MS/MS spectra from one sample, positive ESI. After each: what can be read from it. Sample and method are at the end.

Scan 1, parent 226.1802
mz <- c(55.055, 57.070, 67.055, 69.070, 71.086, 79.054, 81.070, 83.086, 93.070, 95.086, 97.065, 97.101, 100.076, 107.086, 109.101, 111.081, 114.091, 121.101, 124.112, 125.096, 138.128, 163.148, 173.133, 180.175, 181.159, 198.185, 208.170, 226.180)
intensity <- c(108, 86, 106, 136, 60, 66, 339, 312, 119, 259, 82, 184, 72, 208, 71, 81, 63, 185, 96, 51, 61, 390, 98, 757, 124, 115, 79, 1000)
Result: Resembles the [M+H-H2O]+ spectrum of FA 13:1;O2 (m/z 227.1642); the precursor differs by +HN -O. That gives C13H24NO2+. Likely change: O replaced by NH (such as acid to amide). The link is tentative. RT 181 s.
Peak formulas, by exact mass: 226.180 = C13H24NO2+ precursor | 181.159 = C12H21O+ | 180.175 = C12H22N+ | 163.148 = C12H19+ | 138.128 = C9H16N+ | 125.096 = C8H13O+ | 124.112 = C8H14N+ | 121.101 = C9H13+ | 114.091 = C6H12NO+ | 111.081 = C7H11O+ | 109.101 = C8H13+ | 107.086 = C8H11+ | 100.076 = C5H10NO+ | 97.101 = C7H13+ | 97.065 = C6H9O+ | 95.086 = C7H11+ | 93.070 = C7H9+ | 83.086 = C6H11+ | 81.070 = C6H9+ | 79.054 = C6H7+ | 71.086 = C5H11+ | 69.070 = C5H9+ | 67.055 = C5H7+ | 57.070 = C4H9+ | 55.055 = C4H7+

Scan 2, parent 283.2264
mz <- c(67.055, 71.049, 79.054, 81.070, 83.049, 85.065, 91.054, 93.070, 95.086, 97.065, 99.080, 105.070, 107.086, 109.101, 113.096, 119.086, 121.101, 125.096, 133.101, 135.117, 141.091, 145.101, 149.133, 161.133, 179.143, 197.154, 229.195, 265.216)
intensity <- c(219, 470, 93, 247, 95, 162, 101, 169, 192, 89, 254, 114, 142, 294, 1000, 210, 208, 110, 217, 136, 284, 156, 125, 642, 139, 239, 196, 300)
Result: Tentative composition C17H31O3+. RT 174 s.
Peak formulas, by exact mass: 265.216 = C17H29O2+ | 229.195 = C17H25+ | 197.154 = C12H21O2+ | 179.143 = C12H19O+ | 149.133 = C11H17+ | 145.101 = C11H13+ | 141.091 = C8H13O2+ | 135.117 = C10H15+ | 133.101 = C10H13+ | 125.096 = C8H13O+ | 121.101 = C9H13+ | 119.086 = C9H11+ | 113.096 = C7H13O+ | 109.101 = C8H13+ | 107.086 = C8H11+ | 105.070 = C8H9+ | 99.080 = C6H11O+ | 97.065 = C6H9O+ | 95.086 = C7H11+ | 93.070 = C7H9+ | 91.054 = C7H7+ | 85.065 = C5H9O+ | 83.049 = C5H7O+ | 81.070 = C6H9+ | 79.054 = C6H7+ | 71.049 = C4H7O+ | 67.055 = C5H7+

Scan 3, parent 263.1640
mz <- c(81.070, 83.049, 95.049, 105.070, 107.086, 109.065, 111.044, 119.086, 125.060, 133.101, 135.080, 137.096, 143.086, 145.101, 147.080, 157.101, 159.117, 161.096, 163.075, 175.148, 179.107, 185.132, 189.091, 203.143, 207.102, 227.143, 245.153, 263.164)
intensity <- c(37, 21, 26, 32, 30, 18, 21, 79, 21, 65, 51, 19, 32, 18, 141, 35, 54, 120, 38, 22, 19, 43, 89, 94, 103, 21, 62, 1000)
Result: Ion formula C16H23O3+; adduct and structure open. RT 184 s.
Peak formulas, by exact mass: 263.164 = C16H23O3+ precursor | 245.153 = C16H21O2+ | 227.143 = C16H19O+ | 207.102 = C12H15O3+ | 203.143 = C14H19O+ | 189.091 = C12H13O2+ | 185.132 = C14H17+ | 179.107 = C11H15O2+ | 175.148 = C13H19+ | 163.075 = C10H11O2+ | 161.096 = C11H13O+ | 159.117 = C12H15+ | 157.101 = C12H13+ | 147.080 = C10H11O+ | 145.101 = C11H13+ | 143.086 = C11H11+ | 137.096 = C9H13O+ | 135.080 = C9H11O+ | 133.101 = C10H13+ | 125.060 = C7H9O2+ | 119.086 = C9H11+ | 111.044 = C6H7O2+ | 109.065 = C7H9O+ | 107.086 = C8H11+ | 105.070 = C8H9+ | 95.049 = C6H7O+ | 83.049 = C5H7O+ | 81.070 = C6H9+

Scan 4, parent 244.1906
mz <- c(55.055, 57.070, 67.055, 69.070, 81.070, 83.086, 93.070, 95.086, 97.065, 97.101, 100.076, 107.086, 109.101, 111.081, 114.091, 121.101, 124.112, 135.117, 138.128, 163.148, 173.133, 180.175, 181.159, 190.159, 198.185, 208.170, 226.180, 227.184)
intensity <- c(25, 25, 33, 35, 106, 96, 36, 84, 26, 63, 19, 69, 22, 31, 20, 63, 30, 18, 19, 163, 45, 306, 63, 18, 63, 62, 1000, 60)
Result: C13H26NO3+; most likely C13H25NO3 as [M+H]+. No structure assigned. Class: Fatty Acyls. RT 181 s.
Peak formulas, by exact mass: 226.180 = C13H24NO2+ | 208.170 = C13H22NO+ | 198.185 = C12H24NO+ | 181.159 = C12H21O+ | 180.175 = C12H22N+ | 173.133 = C13H17+ | 163.148 = C12H19+ | 121.101 = C9H13+ | 107.086 = C8H11+ | 97.101 = C7H13+ | 95.086 = C7H11+ | 83.086 = C6H11+ | 81.070 = C6H9+
Structure candidates for C13H25NO3 [M+H]+, most likely first: 13-amino-13-oxotridecanoic acid, NC(=O)CCCCCCCCCCCC(=O)O (in silico), p=21% | other, p=79%

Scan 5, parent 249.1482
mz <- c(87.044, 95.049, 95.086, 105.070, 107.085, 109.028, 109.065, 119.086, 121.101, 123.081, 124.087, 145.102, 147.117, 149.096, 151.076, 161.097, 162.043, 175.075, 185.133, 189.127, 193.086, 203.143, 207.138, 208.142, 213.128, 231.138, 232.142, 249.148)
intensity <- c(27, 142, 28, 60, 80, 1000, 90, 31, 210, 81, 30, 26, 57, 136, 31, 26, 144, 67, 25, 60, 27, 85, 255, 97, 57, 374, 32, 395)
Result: Ion formula C15H21O3+; adduct and structure open. RT 179 s.
Peak formulas, by exact mass: 249.148 = C15H21O3+ precursor | 231.138 = C15H19O2+ | 213.128 = C15H17O+ | 207.138 = C13H19O2+ | 203.143 = C14H19O+ | 189.127 = C13H17O+ | 175.075 = C11H11O2+ | 149.096 = C10H13O+ | 147.117 = C11H15+ | 123.081 = C8H11O+ | 121.101 = C9H13+ | 109.065 = C7H9O+ | 109.028 = C6H5O2+ | 107.085 = C8H11+ | 105.070 = C8H9+ | 95.049 = C6H7O+

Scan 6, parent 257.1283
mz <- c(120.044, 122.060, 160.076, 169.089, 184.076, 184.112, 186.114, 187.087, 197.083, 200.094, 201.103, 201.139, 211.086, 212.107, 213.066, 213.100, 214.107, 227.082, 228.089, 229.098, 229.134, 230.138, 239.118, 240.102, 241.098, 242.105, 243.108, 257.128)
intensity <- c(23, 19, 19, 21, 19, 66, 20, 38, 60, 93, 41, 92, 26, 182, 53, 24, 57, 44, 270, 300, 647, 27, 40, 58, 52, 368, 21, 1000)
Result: Ion formula C15H17N2O2+; adduct and structure open. RT 180 s.
Peak formulas, by exact mass: 257.128 = C15H17N2O2+ precursor | 242.105 = C14H14N2O2+• | 241.098 = C14H13N2O2+ | 240.102 = C15H14NO2+ | 239.118 = C15H15N2O+ | 229.134 = C14H17N2O+ | 229.098 = C13H13N2O2+ | 228.089 = C13H12N2O2+• | 227.082 = C13H11N2O2+ | 213.066 = C12H9N2O2+ | 212.107 = C14H14NO+ | 211.086 = C13H11N2O+ | 201.139 = C13H17N2+ | 201.103 = C12H13N2O+ | 200.094 = C12H12N2O+• | 187.087 = C11H11N2O+ | 184.112 = C13H14N+

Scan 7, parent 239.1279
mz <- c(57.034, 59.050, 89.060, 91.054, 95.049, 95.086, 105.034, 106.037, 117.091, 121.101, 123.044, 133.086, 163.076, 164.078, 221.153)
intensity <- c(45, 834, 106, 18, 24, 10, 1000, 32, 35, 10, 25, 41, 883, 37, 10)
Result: C13H19O4+; most likely C13H18O4 as [M+H]+. No structure assigned. RT 184 s.
Peak formulas, by exact mass: 163.076 = C10H11O2+ | 133.086 = C6H13O3+ | 105.034 = C7H5O+ | 89.060 = C4H9O2+ | 59.050 = C3H7O+ | 57.034 = C3H5O+
Structure candidates for C13H18O4 [M+H]+, most likely first: 2-[2-(2-methoxyethoxy)ethoxy]-1-phenylethanone, COCCOCCOCC(=O)c1ccccc1, p=14% | 1-(2-hydroxypropoxy)propan-2-yl benzoate, CC(O)COCC(C)OC(=O)c1ccccc1, p=9% | other, p=77%

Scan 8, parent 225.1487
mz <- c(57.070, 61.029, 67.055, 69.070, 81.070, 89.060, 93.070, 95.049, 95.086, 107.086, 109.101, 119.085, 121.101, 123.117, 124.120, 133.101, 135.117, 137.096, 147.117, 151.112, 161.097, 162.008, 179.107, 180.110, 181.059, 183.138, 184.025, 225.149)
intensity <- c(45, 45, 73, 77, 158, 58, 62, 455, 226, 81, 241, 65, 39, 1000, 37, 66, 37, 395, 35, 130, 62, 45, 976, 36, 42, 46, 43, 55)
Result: Ion formula C13H21O3+; adduct and structure open. RT 187 s.
Peak formulas, by exact mass: 225.149 = C13H21O3+ precursor | 183.138 = C11H19O2+ | 179.107 = C11H15O2+ | 161.097 = C11H13O+ | 151.112 = C10H15O+ | 137.096 = C9H13O+ | 133.101 = C10H13+ | 123.117 = C9H15+ | 119.085 = C9H11+ | 109.101 = C8H13+ | 107.086 = C8H11+ | 95.086 = C7H11+ | 95.049 = C6H7O+ | 93.070 = C7H9+ | 81.070 = C6H9+ | 69.070 = C5H9+ | 67.055 = C5H7+ | 61.029 = C2H5O2+ | 57.070 = C4H9+

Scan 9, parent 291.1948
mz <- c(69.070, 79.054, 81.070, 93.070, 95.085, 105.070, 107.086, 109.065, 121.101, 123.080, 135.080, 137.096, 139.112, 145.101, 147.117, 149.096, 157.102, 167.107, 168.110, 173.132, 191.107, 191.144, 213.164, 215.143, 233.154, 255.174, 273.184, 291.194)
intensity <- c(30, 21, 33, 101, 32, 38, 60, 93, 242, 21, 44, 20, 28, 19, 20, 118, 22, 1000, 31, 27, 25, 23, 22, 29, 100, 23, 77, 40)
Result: Ion formula C18H27O3+; adduct and structure open. RT 173 s.
Peak formulas, by exact mass: 291.194 = C18H27O3+ precursor | 273.184 = C18H25O2+ | 233.154 = C15H21O2+ | 167.107 = C10H15O2+ | 149.096 = C10H13O+ | 135.080 = C9H11O+ | 121.101 = C9H13+ | 109.065 = C7H9O+ | 107.086 = C8H11+ | 93.070 = C7H9+

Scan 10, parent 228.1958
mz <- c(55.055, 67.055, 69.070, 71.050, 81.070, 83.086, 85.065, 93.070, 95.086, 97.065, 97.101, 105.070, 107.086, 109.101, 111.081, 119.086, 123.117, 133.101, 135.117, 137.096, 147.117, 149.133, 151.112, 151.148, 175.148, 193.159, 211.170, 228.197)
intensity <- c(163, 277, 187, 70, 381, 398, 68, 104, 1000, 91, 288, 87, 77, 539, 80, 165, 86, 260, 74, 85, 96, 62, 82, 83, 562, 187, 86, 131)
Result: Ion formula C13H26NO2+; adduct and structure open. Class: Fatty Acyls. RT 192 s.
Peak formulas, by exact mass: 228.197 = C13H26NO2+ precursor | 211.170 = C13H23O2+ | 193.159 = C13H21O+ | 175.148 = C13H19+ | 151.148 = C11H19+ | 151.112 = C10H15O+ | 149.133 = C11H17+ | 147.117 = C11H15+ | 135.117 = C10H15+ | 133.101 = C10H13+ | 123.117 = C9H15+ | 119.086 = C9H11+ | 111.081 = C7H11O+ | 109.101 = C8H13+ | 107.086 = C8H11+ | 105.070 = C8H9+ | 97.101 = C7H13+ | 97.065 = C6H9O+ | 95.086 = C7H11+ | 93.070 = C7H9+ | 85.065 = C5H9O+ | 83.086 = C6H11+ | 81.070 = C6H9+ | 71.050 = C4H7O+ | 69.070 = C5H9+ | 67.055 = C5H7+ | 55.055 = C4H7+

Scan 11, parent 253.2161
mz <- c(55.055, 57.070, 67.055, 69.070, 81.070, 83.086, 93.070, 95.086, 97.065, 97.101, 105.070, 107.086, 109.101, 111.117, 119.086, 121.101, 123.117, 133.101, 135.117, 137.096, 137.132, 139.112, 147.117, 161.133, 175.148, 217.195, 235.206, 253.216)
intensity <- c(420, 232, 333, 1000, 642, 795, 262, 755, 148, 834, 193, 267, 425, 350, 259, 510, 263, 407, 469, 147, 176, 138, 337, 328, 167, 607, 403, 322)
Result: Ion formula C16H29O2+; adduct and structure open. Class: Fatty Acyls. RT 189 s.
Peak formulas, by exact mass: 253.216 = C16H29O2+ precursor | 235.206 = C16H27O+ | 217.195 = C16H25+ | 175.148 = C13H19+ | 139.112 = C9H15O+ | 137.132 = C10H17+ | 137.096 = C9H13O+ | 135.117 = C10H15+ | 133.101 = C10H13+ | 123.117 = C9H15+ | 121.101 = C9H13+ | 119.086 = C9H11+ | 111.117 = C8H15+ | 109.101 = C8H13+ | 107.086 = C8H11+ | 105.070 = C8H9+ | 97.101 = C7H13+ | 97.065 = C6H9O+ | 95.086 = C7H11+ | 93.070 = C7H9+ | 83.086 = C6H11+ | 81.070 = C6H9+ | 69.070 = C5H9+ | 67.055 = C5H7+ | 57.070 = C4H9+ | 55.055 = C4H7+

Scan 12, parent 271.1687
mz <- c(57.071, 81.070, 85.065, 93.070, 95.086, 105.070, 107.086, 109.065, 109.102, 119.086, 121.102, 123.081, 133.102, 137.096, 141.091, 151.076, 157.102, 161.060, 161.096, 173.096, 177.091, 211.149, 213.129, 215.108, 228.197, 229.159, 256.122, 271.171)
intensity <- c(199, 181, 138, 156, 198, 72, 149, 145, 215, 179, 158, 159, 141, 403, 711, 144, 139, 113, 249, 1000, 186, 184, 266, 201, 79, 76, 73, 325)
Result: Ion formula C18H23O2+; adduct and structure open. RT 193 s.
Peak formulas, by exact mass: 271.171 = C18H23O2+ precursor | 229.159 = C16H21O+ | 177.091 = C11H13O2+ | 173.096 = C12H13O+ | 161.096 = C11H13O+ | 161.060 = C10H9O2+ | 157.102 = C12H13+ | 151.076 = C9H11O2+ | 141.091 = C8H13O2+ | 137.096 = C9H13O+ | 133.102 = C10H13+ | 123.081 = C8H11O+ | 121.102 = C9H13+ | 119.086 = C9H11+ | 109.102 = C8H13+ | 109.065 = C7H9O+ | 107.086 = C8H11+ | 105.070 = C8H9+ | 95.086 = C7H11+ | 93.070 = C7H9+ | 85.065 = C5H9O+ | 81.070 = C6H9+ | 57.071 = C4H9+

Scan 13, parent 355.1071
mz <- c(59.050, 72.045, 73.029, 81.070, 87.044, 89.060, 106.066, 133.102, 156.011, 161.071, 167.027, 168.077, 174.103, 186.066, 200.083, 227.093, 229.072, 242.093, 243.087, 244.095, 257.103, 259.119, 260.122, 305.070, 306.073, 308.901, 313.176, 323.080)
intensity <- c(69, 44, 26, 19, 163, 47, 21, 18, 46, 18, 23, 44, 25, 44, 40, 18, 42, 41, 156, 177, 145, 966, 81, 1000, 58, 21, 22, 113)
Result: C14H19N4O5S+; most likely C14H18N4O5S as [M+H]+. No structure assigned. RT 176 s.
Peak formulas, by exact mass: 323.080 = C13H15N4O4S+ | 305.070 = C13H13N4O3S+ | 259.119 = C13H15N4O2+ | 257.103 = C13H13N4O2+ | 244.095 = C12H12N4O2+• | 243.087 = C12H11N4O2+ | 242.093 = C13H12N3O2+ | 229.072 = C11H9N4O2+ | 186.066 = C10H8N3O+ | 168.077 = C7H10N3O2+ | 156.011 = C6H6NO2S+ | 89.060 = C4H9O2+ | 87.044 = C4H7O2+ | 72.045 = C3H6NO+ | 59.050 = C3H7O+

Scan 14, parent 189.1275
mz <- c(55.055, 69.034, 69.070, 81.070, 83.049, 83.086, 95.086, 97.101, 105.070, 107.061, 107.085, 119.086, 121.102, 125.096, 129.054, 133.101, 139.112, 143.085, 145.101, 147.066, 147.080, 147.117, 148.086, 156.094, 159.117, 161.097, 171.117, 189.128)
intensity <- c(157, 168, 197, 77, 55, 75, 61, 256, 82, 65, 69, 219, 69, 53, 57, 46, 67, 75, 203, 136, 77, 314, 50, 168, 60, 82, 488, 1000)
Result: Ion formula C13H17O+; adduct and structure open. RT 179 s.
Peak formulas, by exact mass: 189.128 = C13H17O+ precursor | 171.117 = C13H15+ | 161.097 = C11H13O+ | 159.117 = C12H15+ | 156.094 = C12H12+• | 147.117 = C11H15+ | 147.080 = C10H11O+ | 145.101 = C11H13+ | 143.085 = C11H11+ | 139.112 = C9H15O+ | 133.101 = C10H13+ | 125.096 = C8H13O+ | 121.102 = C9H13+ | 119.086 = C9H11+ | 107.085 = C8H11+ | 105.070 = C8H9+ | 97.101 = C7H13+ | 95.086 = C7H11+ | 83.086 = C6H11+ | 83.049 = C5H7O+ | 81.070 = C6H9+ | 69.070 = C5H9+ | 69.034 = C4H5O+ | 55.055 = C4H7+

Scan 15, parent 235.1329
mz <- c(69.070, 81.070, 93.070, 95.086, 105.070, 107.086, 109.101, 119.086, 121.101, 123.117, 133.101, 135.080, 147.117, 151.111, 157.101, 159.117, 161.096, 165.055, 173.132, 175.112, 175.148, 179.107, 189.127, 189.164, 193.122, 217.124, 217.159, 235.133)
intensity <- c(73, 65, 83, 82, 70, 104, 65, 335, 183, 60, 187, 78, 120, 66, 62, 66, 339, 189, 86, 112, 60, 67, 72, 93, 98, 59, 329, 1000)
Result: Ion formula C14H19O3+; adduct and structure open. RT 192 s.
Peak formulas, by exact mass: 235.133 = C14H19O3+ precursor | 193.122 = C12H17O2+ | 189.127 = C13H17O+ | 179.107 = C11H15O2+ | 175.112 = C12H15O+ | 173.132 = C13H17+ | 165.055 = C9H9O3+ | 161.096 = C11H13O+ | 159.117 = C12H15+ | 157.101 = C12H13+ | 151.111 = C10H15O+ | 147.117 = C11H15+ | 135.080 = C9H11O+ | 133.101 = C10H13+ | 123.117 = C9H15+ | 121.101 = C9H13+ | 119.086 = C9H11+ | 109.101 = C8H13+ | 107.086 = C8H11+ | 105.070 = C8H9+ | 95.086 = C7H11+ | 93.070 = C7H9+ | 81.070 = C6H9+ | 69.070 = C5H9+

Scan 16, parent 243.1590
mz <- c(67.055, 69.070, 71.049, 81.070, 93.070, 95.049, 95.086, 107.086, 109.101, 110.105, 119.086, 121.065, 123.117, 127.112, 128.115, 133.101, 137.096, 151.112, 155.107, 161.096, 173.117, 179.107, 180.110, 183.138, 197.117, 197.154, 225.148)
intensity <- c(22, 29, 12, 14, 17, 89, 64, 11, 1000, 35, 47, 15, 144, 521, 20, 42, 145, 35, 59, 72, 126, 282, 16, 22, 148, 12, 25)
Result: C13H23O4+; most likely C13H22O4 as [M+H]+. No structure assigned. RT 186 s.
Peak formulas, by exact mass: 197.117 = C11H17O3+ | 179.107 = C11H15O2+ | 173.117 = C9H17O3+ | 161.096 = C11H13O+ | 155.107 = C9H15O2+ | 137.096 = C9H13O+ | 133.101 = C10H13+ | 127.112 = C8H15O+ | 123.117 = C9H15+ | 119.086 = C9H11+ | 109.101 = C8H13+ | 95.086 = C7H11+ | 95.049 = C6H7O+
Structure candidates for C13H22O4 [M+H]+, most likely first: CCOC(=O)CC12OC(CCC1C)C(C)(C)O2, p=5% | ethyl 3-methyl-2-(6-oxoheptyl)oxirane-2-carboxylate, CCOC(=O)C1(CCCCCC(C)=O)OC1C, p=3% | other, p=92%

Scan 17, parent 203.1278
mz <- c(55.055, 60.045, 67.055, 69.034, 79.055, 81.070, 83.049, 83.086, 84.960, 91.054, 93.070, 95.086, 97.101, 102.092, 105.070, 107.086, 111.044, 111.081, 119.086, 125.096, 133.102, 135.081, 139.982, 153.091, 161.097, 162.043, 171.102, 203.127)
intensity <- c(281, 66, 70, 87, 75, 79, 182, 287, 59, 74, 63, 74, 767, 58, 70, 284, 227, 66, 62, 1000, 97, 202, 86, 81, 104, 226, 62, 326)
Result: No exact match. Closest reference: Azelaic acid, O=C(O)CCCCCCCC(=O)O ([M+H]+ 189.1121), shifted by +14.0157 (+CH2). Formula C10H18O4, [M+H]+. Likely change: one more CH2 (methylated form or homolog). The formula is firmer than the structure. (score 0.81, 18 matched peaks). RT 176 s.
Peak formulas, by exact mass: 203.127 = C10H19O4+ precursor | 171.102 = C9H15O3+ | 153.091 = C9H13O2+ | 135.081 = C9H11O+ | 125.096 = C8H13O+ | 111.081 = C7H11O+ | 107.086 = C8H11+ | 105.070 = C8H9+ | 97.101 = C7H13+ | 95.086 = C7H11+ | 93.070 = C7H9+ | 91.054 = C7H7+ | 83.086 = C6H11+ | 83.049 = C5H7O+ | 81.070 = C6H9+ | 79.055 = C6H7+ | 69.034 = C4H5O+ | 67.055 = C5H7+ | 55.055 = C4H7+

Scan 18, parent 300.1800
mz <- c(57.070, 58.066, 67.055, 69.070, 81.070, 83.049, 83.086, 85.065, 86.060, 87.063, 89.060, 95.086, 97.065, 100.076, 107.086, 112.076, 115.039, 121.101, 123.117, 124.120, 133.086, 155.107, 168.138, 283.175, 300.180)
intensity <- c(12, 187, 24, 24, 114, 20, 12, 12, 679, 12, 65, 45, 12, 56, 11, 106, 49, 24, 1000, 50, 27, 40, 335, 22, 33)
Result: Ion formula C15H26NO5+; adduct and structure open. RT 179 s.
Peak formulas, by exact mass: 300.180 = C15H26NO5+ precursor | 168.138 = C10H18NO+ | 155.107 = C9H15O2+ | 123.117 = C9H15+ | 115.039 = C5H7O3+ | 112.076 = C6H10NO+ | 100.076 = C5H10NO+ | 95.086 = C7H11+ | 89.060 = C4H9O2+ | 86.060 = C4H8NO+ | 81.070 = C6H9+ | 58.066 = C3H8N+

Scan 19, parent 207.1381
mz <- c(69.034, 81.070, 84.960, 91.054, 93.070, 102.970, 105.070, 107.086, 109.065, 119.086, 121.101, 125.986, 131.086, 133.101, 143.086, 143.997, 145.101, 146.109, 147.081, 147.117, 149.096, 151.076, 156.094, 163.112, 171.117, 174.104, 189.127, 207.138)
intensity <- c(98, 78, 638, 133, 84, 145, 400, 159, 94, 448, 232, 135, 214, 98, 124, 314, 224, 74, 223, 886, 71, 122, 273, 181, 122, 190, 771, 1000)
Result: Ion formula C13H19O2+; adduct and structure open. RT 178 s.
Peak formulas, by exact mass: 207.138 = C13H19O2+ precursor | 189.127 = C13H17O+ | 174.104 = C12H14O+• | 171.117 = C13H15+ | 163.112 = C11H15O+ | 156.094 = C12H12+• | 151.076 = C9H11O2+ | 149.096 = C10H13O+ | 147.117 = C11H15+ | 147.081 = C10H11O+ | 145.101 = C11H13+ | 143.086 = C11H11+ | 133.101 = C10H13+ | 131.086 = C10H11+ | 121.101 = C9H13+ | 119.086 = C9H11+ | 109.065 = C7H9O+ | 107.086 = C8H11+ | 105.070 = C8H9+ | 93.070 = C7H9+ | 91.054 = C7H7+ | 81.070 = C6H9+ | 69.034 = C4H5O+

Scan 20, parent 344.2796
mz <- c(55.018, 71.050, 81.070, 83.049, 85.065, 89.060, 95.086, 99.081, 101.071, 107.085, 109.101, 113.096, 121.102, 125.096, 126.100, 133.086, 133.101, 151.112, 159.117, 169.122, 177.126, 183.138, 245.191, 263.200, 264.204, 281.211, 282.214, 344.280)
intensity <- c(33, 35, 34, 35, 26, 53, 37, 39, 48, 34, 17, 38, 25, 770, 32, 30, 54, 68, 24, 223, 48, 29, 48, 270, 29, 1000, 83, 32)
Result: C19H38NO4+; most likely C19H34O4 as [M+NH4]+. No structure assigned. RT 181 s.
Peak formulas, by exact mass: 344.280 = C19H38NO4+ precursor | 281.211 = C17H29O3+ | 263.200 = C17H27O2+ | 245.191 = C17H25O+ | 169.122 = C10H17O2+ | 151.112 = C10H15O+ | 133.101 = C10H13+ | 125.096 = C8H13O+

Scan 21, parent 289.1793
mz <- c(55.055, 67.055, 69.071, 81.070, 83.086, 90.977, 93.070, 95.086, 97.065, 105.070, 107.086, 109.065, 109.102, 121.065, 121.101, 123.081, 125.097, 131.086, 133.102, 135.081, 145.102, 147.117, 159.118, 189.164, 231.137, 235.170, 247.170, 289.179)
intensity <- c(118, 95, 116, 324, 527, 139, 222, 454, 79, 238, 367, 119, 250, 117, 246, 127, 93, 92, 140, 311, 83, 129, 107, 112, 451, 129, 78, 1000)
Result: Tentative composition C18H25O3+. RT 194 s.
Peak formulas, by exact mass: 289.179 = C18H25O3+ precursor | 247.170 = C16H23O2+ | 235.170 = C15H23O2+ | 231.137 = C15H19O2+ | 189.164 = C14H21+ | 159.118 = C12H15+ | 147.117 = C11H15+ | 145.102 = C11H13+ | 135.081 = C9H11O+ | 133.102 = C10H13+ | 131.086 = C10H11+ | 125.097 = C8H13O+ | 123.081 = C8H11O+ | 121.101 = C9H13+ | 121.065 = C8H9O+ | 109.102 = C8H13+ | 109.065 = C7H9O+ | 107.086 = C8H11+ | 105.070 = C8H9+ | 97.065 = C6H9O+ | 95.086 = C7H11+ | 93.070 = C7H9+ | 83.086 = C6H11+ | 81.070 = C6H9+ | 69.071 = C5H9+ | 67.055 = C5H7+ | 55.055 = C4H7+

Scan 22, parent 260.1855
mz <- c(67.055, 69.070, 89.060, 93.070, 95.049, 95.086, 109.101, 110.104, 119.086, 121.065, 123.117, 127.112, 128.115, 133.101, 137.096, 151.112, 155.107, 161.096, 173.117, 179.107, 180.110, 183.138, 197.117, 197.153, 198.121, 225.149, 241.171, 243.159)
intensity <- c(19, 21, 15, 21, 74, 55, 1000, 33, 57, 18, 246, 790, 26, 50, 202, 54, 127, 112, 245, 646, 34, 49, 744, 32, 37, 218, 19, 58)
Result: Ion formula C13H26NO4+; adduct and structure open. RT 187 s.
Peak formulas, by exact mass: 243.159 = C13H23O4+ | 225.149 = C13H21O3+ | 197.117 = C11H17O3+ | 183.138 = C11H19O2+ | 179.107 = C11H15O2+ | 173.117 = C9H17O3+ | 161.096 = C11H13O+ | 155.107 = C9H15O2+ | 151.112 = C10H15O+ | 137.096 = C9H13O+ | 133.101 = C10H13+ | 127.112 = C8H15O+ | 123.117 = C9H15+ | 119.086 = C9H11+ | 109.101 = C8H13+ | 95.086 = C7H11+ | 95.049 = C6H7O+

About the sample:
Source given for the study: environmental samples
MS platform: Q Exactive
Preparation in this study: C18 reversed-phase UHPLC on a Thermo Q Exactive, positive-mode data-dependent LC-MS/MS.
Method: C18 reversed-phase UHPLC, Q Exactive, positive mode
Project: EMP 500 Metabolomics
